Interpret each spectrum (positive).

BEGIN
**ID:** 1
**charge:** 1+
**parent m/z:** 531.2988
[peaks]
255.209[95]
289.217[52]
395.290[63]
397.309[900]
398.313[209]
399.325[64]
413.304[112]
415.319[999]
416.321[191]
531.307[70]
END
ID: Level 3: related to the [M+H]+ ion of CARP toxin, CC(CCCC(CO)COS(=O)(=O)O)C1CCC2C3C(O)CC4CC(O)CCC4(C)C3CC(O)C12C, with -H2 (-2.0157 Da). 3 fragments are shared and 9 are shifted. That gives C27H46O8S ([M+H]+). The scaffold is a hypothesis. RT 343 s.

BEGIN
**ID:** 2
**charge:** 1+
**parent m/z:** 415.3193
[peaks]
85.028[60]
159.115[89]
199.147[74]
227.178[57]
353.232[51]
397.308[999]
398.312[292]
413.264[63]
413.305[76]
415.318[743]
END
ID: The ion is C27H43O3+. Class: Steroids and steroid derivatives. (p = 1.00). RT 344 s.

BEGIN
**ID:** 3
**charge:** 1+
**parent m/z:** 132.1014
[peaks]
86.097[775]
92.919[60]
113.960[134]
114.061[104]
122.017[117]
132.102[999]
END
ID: C6H14NO2+; most likely C6H13NO2 as [M+H]+. No structure assigned. (p = 0.98). RT 350 s.
Candidates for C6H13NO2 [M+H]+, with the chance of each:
30% Isoleucine, CCC(C)C(N)C(=O)O
4% Leucine, CC(C)CC(N)C(=O)O
66% not listed

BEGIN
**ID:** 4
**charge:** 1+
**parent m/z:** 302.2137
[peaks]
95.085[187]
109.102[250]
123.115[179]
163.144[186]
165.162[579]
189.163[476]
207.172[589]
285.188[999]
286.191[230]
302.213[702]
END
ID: The ion is C16H32NO2S+. (p = 0.97). RT 352 s.

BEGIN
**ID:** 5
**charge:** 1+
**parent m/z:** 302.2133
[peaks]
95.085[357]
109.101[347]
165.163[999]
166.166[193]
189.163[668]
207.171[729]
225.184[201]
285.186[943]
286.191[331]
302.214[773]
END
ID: The ion is C16H32NO2S+. (p = 0.97). RT 353 s.

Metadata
Source: Mus musculus
Mass spectrometer: maXis
Method: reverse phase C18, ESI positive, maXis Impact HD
Health: FVB, NASH driven HCC
Material: feces
Antibiotics: none
Extract: ethanol-water (9:1)
Strain: FVB
Treatment: high-fat diet
Time: 5 months
Study: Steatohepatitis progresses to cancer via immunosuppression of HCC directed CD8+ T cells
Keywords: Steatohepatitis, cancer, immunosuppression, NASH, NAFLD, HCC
